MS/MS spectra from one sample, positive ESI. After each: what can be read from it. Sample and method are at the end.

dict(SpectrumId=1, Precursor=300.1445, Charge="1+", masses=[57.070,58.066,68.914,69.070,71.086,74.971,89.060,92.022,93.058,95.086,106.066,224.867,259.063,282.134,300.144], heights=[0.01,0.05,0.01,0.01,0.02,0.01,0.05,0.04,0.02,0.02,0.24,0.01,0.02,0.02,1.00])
C14H22NO6+ fits the precursor and fragments; [M+H]+ of C14H21NO6. Structure not assigned. RT = 7.4 min.
Fragment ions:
57.070 = C4H9+
58.066 = C3H8N+
69.070 = C5H9+
71.086 = C5H11+
89.060 = C4H9O2+
95.086 = C7H11+
106.066 = C7H8N+
282.134 = C14H20NO5+ loss of H2O
300.144 = C14H22NO6+ (precursor)

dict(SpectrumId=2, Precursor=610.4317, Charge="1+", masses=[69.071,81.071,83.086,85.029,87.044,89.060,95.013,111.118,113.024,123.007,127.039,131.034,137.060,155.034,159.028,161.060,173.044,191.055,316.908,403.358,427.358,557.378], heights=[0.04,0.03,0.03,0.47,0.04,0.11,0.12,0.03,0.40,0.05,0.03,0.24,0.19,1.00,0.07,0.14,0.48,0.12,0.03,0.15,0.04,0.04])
C34H60NO8+; most likely C34H56O8 as [M+NH4]+. No structure assigned. Confidence 0.96. RT = 8.8 min.
Fragment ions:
85.029 = C4H5O2+
95.013 = C5H3O2+
113.024 = C5H5O3+
131.034 = C5H7O4+
137.060 = C8H9O2+
155.034 = C7H7O4+
159.028 = C6H7O5+
161.060 = C10H9O2+
173.044 = C7H9O5+
191.055 = C7H11O6+
403.358 = C27H47O2+
427.358 = C29H47O2+

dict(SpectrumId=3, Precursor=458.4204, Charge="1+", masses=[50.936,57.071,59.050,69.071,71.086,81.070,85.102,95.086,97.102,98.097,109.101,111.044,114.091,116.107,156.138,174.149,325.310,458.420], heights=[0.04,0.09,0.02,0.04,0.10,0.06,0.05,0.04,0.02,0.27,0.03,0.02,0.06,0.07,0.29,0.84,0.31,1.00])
The ion is C27H56NO4+. Likely class: Fatty Acyls. Confidence 0.98. RT = 8.2 min.
Fragment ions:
57.071 = C4H9+
69.071 = C5H9+
71.086 = C5H11+
81.070 = C6H9+
85.102 = C6H13+
95.086 = C7H11+
98.097 = C6H12N+
114.091 = C6H12NO+
116.107 = C6H14NO+
156.138 = C9H18NO+
174.149 = C9H20NO2+
458.420 = C27H56NO4+ (precursor)

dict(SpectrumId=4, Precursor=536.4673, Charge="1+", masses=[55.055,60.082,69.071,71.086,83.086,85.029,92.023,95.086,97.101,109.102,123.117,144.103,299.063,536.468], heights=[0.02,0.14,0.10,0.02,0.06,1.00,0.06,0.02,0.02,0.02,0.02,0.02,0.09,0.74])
Lipid CAR 26:2 (C33H61NO4, [M+H]+); chains and positions are not fixed. Confidence 0.98. RT = 8.2 min.
Fragment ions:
60.082 = C3H10N+
69.071 = C5H9+
83.086 = C6H11+
85.029 = C4H5O2+
536.468 = C33H62NO4+ (precursor)

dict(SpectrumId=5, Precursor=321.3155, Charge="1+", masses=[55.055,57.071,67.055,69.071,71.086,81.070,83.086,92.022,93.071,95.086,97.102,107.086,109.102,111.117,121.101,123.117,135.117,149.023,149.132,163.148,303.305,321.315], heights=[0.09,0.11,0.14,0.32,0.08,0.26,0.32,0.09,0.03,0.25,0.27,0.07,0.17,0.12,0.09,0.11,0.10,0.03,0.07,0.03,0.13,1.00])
The ion is C22H41O+. Likely class: Fatty Acyls. Possibly formed in the source. Confidence 1.00. RT = 8.6 min.
Fragment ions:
55.055 = C4H7+
57.071 = C4H9+
67.055 = C5H7+
69.071 = C5H9+
71.086 = C5H11+
81.070 = C6H9+
83.086 = C6H11+
93.071 = C7H9+
95.086 = C7H11+
97.102 = C7H13+
107.086 = C8H11+
109.102 = C8H13+
111.117 = C8H15+
121.101 = C9H13+
123.117 = C9H15+
135.117 = C10H15+
149.132 = C11H17+
163.148 = C12H19+
303.305 = C22H39+ loss of H2O
321.315 = C22H41O+ (precursor)

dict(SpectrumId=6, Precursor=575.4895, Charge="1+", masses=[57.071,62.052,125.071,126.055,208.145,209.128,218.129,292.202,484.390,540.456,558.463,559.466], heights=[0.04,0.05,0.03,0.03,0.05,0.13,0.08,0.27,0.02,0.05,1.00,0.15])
The ion is C34H63N4O3+. Confidence 0.92. RT = 8.7 min.
Fragment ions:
57.071 = C4H9+
208.145 = C11H18N3O+
209.128 = C11H17N2O2+
218.129 = C12H16N3O+
292.202 = C16H26N3O2+
540.456 = C34H58N3O2+ loss of H2O + NH3
558.463 = C34H60N3O3+ loss of NH3

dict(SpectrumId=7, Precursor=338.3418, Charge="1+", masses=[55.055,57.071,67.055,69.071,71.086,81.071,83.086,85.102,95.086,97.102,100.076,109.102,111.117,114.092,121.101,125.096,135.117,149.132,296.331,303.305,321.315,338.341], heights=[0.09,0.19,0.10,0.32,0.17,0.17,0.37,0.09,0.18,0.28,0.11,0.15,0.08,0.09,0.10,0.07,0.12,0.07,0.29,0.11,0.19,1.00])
C22H44NO+; most likely C22H43NO as [M+H]+. No structure assigned. Confidence 0.75. RT = 8.9 min.
Fragment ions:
55.055 = C4H7+
57.071 = C4H9+
67.055 = C5H7+
69.071 = C5H9+
71.086 = C5H11+
81.071 = C6H9+
83.086 = C6H11+
85.102 = C6H13+
95.086 = C7H11+
97.102 = C7H13+
100.076 = C5H10NO+
109.102 = C8H13+
111.117 = C8H15+
114.092 = C6H12NO+
121.101 = C9H13+
125.096 = C8H13O+
135.117 = C10H15+
149.132 = C11H17+
296.331 = C20H42N+ loss of C2H2O
303.305 = C22H39+ loss of H2O + NH3
321.315 = C22H41O+ loss of NH3
338.341 = C22H44NO+ (precursor)

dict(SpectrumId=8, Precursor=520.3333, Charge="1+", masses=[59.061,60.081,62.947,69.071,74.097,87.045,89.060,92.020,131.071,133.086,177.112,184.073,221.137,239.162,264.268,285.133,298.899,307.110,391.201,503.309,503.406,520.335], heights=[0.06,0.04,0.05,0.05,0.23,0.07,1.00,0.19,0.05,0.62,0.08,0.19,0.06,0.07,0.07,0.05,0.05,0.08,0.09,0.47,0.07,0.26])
The ion is C22H50NO12+. Likely class: Organooxygen compounds. Confidence 0.95. RT = 8.4 min.
Fragment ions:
69.071 = C5H9+
87.045 = C4H7O2+
89.060 = C4H9O2+
131.071 = C6H11O3+
133.086 = C6H13O3+
177.112 = C8H17O4+
184.073 = C9H12O4+•
503.309 = C22H47O12+ loss of NH3
520.335 = C22H50NO12+ (precursor)

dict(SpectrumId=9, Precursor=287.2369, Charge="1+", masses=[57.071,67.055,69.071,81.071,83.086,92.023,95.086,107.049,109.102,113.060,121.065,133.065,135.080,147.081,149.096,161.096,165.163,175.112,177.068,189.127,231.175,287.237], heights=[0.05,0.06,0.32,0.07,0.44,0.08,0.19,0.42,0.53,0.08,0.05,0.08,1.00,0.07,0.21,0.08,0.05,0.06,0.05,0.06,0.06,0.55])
The ion is C20H31O+. Confidence 1.00. RT = 8.2 min.
Fragment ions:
57.071 = C4H9+
67.055 = C5H7+
69.071 = C5H9+
81.071 = C6H9+
83.086 = C6H11+
95.086 = C7H11+
107.049 = C7H7O+
109.102 = C8H13+
121.065 = C8H9O+
133.065 = C9H9O+
135.080 = C9H11O+
147.081 = C10H11O+
149.096 = C10H13O+
161.096 = C11H13O+
175.112 = C12H15O+
231.175 = C16H23O+ loss of C4H8
287.237 = C20H31O+ (precursor)

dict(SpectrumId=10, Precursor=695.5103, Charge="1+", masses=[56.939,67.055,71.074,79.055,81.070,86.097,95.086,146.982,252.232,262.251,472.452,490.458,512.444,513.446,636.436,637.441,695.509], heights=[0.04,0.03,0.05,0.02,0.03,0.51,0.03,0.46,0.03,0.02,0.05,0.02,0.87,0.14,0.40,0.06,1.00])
C37H73N2NaO6P+; most likely C37H73N2O6P as [M+Na]+. No structure assigned. Likely class: Sphingolipids. Confidence 1.00. RT = 8.8 min.
Fragment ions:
86.097 = C5H12N+
146.982 = C2H5NaO4P+
512.444 = C32H59NNaO2+
695.509 = C37H73N2NaO6P+ (precursor)

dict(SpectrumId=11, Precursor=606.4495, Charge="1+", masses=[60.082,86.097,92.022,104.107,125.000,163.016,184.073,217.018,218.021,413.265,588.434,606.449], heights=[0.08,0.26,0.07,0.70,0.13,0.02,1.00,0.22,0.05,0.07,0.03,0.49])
[M+H]+ of LPC 24:1, C32H64NO7P (rule-based lipid annotation). RT = 8.2 min.
Fragment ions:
60.082 = C3H10N+
86.097 = C5H12N+
104.107 = C5H14NO+
125.000 = C2H6O4P+
184.073 = C5H15NO4P+
606.449 = C32H65NO7P+ (precursor)

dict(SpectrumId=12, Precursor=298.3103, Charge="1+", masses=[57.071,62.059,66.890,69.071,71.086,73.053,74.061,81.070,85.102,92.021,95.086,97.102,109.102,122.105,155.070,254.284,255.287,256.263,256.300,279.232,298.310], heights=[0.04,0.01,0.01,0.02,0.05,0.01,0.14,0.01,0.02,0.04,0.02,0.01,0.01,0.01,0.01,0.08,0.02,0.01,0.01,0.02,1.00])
The ion is C19H40NO+. Confidence 1.00. RT = 7.2 min.
Fragment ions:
57.071 = C4H9+
62.059 = C2H8NO+
69.071 = C5H9+
71.086 = C5H11+
74.061 = C3H8NO+
81.070 = C6H9+
85.102 = C6H13+
95.086 = C7H11+
97.102 = C7H13+
109.102 = C8H13+
256.300 = C17H38N+ loss of C2H2O
298.310 = C19H40NO+ (precursor)

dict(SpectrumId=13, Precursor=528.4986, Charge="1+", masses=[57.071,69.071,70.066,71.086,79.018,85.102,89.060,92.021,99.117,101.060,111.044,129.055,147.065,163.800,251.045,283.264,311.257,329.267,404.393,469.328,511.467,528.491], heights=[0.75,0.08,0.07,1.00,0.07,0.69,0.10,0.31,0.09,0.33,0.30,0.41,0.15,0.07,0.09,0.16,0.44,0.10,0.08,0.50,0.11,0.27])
C32H66NO4+; most likely C32H62O4 as [M+NH4]+. No structure assigned. Likely class: Fatty Acyls. Confidence 0.96. RT = 9.2 min.
Possible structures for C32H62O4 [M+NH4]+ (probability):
bis(11-methyldodecyl) hexanedioate, CC(C)CCCCCCCCCCOC(=O)CCCCC(=O)OCCCCCCCCCCC(C)C, p=0.23
ditridecyl hexanedioate, CCCCCCCCCCCCCOC(=O)CCCCC(=O)OCCCCCCCCCCCCC, p=0.06
bis(3-butylnonyl) hexanedioate, CCCCCCC(CCCC)CCOC(=O)CCCCC(=O)OCCC(CCCC)CCCCCC, p=0.05
something else, p=0.66
Fragment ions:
57.071 = C4H9+
69.071 = C5H9+
71.086 = C5H11+
79.018 = C5H3O+
85.102 = C6H13+
99.117 = C7H15+
101.060 = C5H9O2+
111.044 = C6H7O2+
129.055 = C6H9O3+
147.065 = C6H11O4+
283.264 = C18H35O2+

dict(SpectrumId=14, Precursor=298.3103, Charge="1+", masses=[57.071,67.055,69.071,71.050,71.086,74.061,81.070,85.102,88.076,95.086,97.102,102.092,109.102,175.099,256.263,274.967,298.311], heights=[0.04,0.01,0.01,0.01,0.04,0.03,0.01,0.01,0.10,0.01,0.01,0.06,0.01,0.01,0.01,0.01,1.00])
The ion is C19H40NO+. Likely class: Fatty Acyls. Confidence 1.00. RT = 7.6 min.
Fragment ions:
57.071 = C4H9+
67.055 = C5H7+
69.071 = C5H9+
71.050 = C4H7O+
71.086 = C5H11+
74.061 = C3H8NO+
81.070 = C6H9+
85.102 = C6H13+
88.076 = C4H10NO+
95.086 = C7H11+
97.102 = C7H13+
102.092 = C5H12NO+
109.102 = C8H13+
256.263 = C16H34NO+ loss of C3H6
298.311 = C19H40NO+ (precursor)

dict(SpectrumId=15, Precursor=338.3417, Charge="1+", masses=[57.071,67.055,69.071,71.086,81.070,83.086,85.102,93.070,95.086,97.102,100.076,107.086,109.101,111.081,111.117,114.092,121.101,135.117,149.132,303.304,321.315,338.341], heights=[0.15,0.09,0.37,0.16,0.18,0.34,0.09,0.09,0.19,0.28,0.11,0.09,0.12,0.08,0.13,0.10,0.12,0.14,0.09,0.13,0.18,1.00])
The ion is C22H44NO+. Likely class: Fatty Acyls. Possibly formed in the source. Confidence 1.00. RT = 8.6 min.
Fragment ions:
57.071 = C4H9+
67.055 = C5H7+
69.071 = C5H9+
71.086 = C5H11+
81.070 = C6H9+
83.086 = C6H11+
85.102 = C6H13+
93.070 = C7H9+
95.086 = C7H11+
97.102 = C7H13+
100.076 = C5H10NO+
107.086 = C8H11+
109.101 = C8H13+
111.081 = C7H11O+
111.117 = C8H15+
114.092 = C6H12NO+
121.101 = C9H13+
135.117 = C10H15+
149.132 = C11H17+
338.341 = C22H44NO+ (precursor)

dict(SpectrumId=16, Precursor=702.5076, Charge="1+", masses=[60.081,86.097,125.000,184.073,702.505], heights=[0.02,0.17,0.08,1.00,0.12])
Level 3: PC 30:2 | C38H72NO8P | [M+H]+. RT = 9.2 min.
Fragment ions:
86.097 = C5H12N+
125.000 = C2H6O4P+
184.073 = C5H15NO4P+
702.505 = C38H73NO8P+ (precursor)

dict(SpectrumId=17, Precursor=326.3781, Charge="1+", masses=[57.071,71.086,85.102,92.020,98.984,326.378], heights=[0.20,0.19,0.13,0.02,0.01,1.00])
The ion is C22H48N+. Likely class: Organonitrogen compounds. Confidence 0.99. RT = 8.9 min.
Fragment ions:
57.071 = C4H9+
71.086 = C5H11+
85.102 = C6H13+
326.378 = C22H48N+ (precursor)

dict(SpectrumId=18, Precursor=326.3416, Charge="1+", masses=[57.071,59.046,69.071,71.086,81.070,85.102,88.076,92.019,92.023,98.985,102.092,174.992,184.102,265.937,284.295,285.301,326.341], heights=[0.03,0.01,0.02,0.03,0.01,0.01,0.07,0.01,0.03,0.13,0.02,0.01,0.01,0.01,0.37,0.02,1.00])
C21H44NO+; most likely C21H43NO as [M+H]+. No structure assigned. Likely class: Fatty Acyls. Confidence 0.97. RT = 8.0 min.
Possible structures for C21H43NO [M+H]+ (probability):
N-propan-2-yloctadecanamide, CCCCCCCCCCCCCCCCCC(=O)NC(C)C, p=0.44
16-methyl-N-propan-2-ylheptadecanamide, CC(C)CCCCCCCCCCCCCCC(=O)NC(C)C, p=0.03
something else, p=0.53
Fragment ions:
57.071 = C4H9+
69.071 = C5H9+
71.086 = C5H11+
88.076 = C4H10NO+
102.092 = C5H12NO+
284.295 = C18H38NO+ loss of C3H6
326.341 = C21H44NO+ (precursor)

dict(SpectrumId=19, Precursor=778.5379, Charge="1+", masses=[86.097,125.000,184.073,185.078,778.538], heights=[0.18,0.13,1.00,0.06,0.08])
PC 36:6, C44H76NO8P, [M+H]+; phosphatidylcholine by its class-specific fragments. Sum composition; the individual chains are not resolved. RT = 9.1 min.
Fragment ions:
86.097 = C5H12N+
125.000 = C2H6O4P+
184.073 = C5H15NO4P+
778.538 = C44H77NO8P+ (precursor)

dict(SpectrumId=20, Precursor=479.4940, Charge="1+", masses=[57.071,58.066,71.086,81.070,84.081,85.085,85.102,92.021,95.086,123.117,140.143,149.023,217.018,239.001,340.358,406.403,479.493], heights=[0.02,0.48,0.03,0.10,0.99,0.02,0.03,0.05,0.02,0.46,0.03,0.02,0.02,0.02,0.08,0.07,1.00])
C31H63N2O+; most likely C31H62N2O as [M+H]+. No structure assigned. Confidence 0.91. RT = 9.0 min.
Possible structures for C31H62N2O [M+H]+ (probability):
CCCCCCCCCCCCCCCCCCCCCC(=O)NC1CC(C)(C)NC(C)(C)C1 (in silico), p=0.19
something else, p=0.81
Fragment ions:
58.066 = C3H8N+
81.070 = C6H9+
84.081 = C5H10N+
123.117 = C9H15+
340.358 = C22H46NO+
479.493 = C31H63N2O+ (precursor)

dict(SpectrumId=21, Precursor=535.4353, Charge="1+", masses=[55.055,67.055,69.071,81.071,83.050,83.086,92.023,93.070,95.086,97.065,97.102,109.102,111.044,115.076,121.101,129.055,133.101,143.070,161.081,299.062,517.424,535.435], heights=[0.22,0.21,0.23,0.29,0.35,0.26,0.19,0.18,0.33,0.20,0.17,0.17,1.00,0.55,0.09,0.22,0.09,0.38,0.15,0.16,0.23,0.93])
Formula only (level 4): ion C33H59O5+; adduct uncertain. RT = 7.0 min.
Fragment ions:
55.055 = C4H7+
67.055 = C5H7+
69.071 = C5H9+
81.071 = C6H9+
83.050 = C5H7O+
83.086 = C6H11+
93.070 = C7H9+
95.086 = C7H11+
97.065 = C6H9O+
97.102 = C7H13+
109.102 = C8H13+
111.044 = C6H7O2+
115.076 = C6H11O2+
121.101 = C9H13+
129.055 = C6H9O3+
133.101 = C10H13+
143.070 = C7H11O3+
161.081 = C7H13O4+
535.435 = C33H59O5+ (precursor)

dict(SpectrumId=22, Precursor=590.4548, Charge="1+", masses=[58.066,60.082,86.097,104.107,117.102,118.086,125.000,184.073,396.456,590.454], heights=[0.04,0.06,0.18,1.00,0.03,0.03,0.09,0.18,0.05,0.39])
The ion is C32H65NO6P+. Likely class: Glycerophospholipids. Confidence 0.98. RT = 7.5 min.
Fragment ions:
60.082 = C3H10N+
86.097 = C5H12N+
104.107 = C5H14NO+
125.000 = C2H6O4P+
184.073 = C5H15NO4P+
590.454 = C32H65NO6P+ (precursor)

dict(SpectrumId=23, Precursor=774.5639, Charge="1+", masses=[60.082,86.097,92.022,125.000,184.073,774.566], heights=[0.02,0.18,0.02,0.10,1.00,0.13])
The ion is C42H81NO9P+. Likely class: Glycerophospholipids. Confidence 0.95. RT = 9.1 min.
Fragment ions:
86.097 = C5H12N+
125.000 = C2H6O4P+
184.073 = C5H15NO4P+
774.566 = C42H81NO9P+ (precursor)

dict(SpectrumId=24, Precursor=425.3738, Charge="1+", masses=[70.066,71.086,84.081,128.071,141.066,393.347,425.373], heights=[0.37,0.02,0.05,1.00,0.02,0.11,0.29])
C25H49N2O3+; most likely C25H48N2O3 as [M+H]+. No structure assigned. Likely class: Carboxylic acids and derivatives. Confidence 0.96. RT = 7.8 min.
Possible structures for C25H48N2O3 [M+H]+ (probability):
CCCCCCCCCCCCCCCCCCNC(=O)C1CCCN1C(=O)OC (in silico), p=0.16
something else, p=0.84
Fragment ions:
70.066 = C4H8N+
84.081 = C5H10N+
128.071 = C6H10NO2+
425.373 = C25H49N2O3+ (precursor)

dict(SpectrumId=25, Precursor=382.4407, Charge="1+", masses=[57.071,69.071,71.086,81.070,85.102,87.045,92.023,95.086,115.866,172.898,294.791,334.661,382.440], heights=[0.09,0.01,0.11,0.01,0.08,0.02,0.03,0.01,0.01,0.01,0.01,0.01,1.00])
The ion is C26H56N+. Likely class: Organonitrogen compounds. Confidence 0.98. RT = 9.1 min.
Fragment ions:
57.071 = C4H9+
69.071 = C5H9+
71.086 = C5H11+
85.102 = C6H13+
382.440 = C26H56N+ (precursor)

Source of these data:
Species: Homo sapiens
Instrument: Q-Exactive MS
Study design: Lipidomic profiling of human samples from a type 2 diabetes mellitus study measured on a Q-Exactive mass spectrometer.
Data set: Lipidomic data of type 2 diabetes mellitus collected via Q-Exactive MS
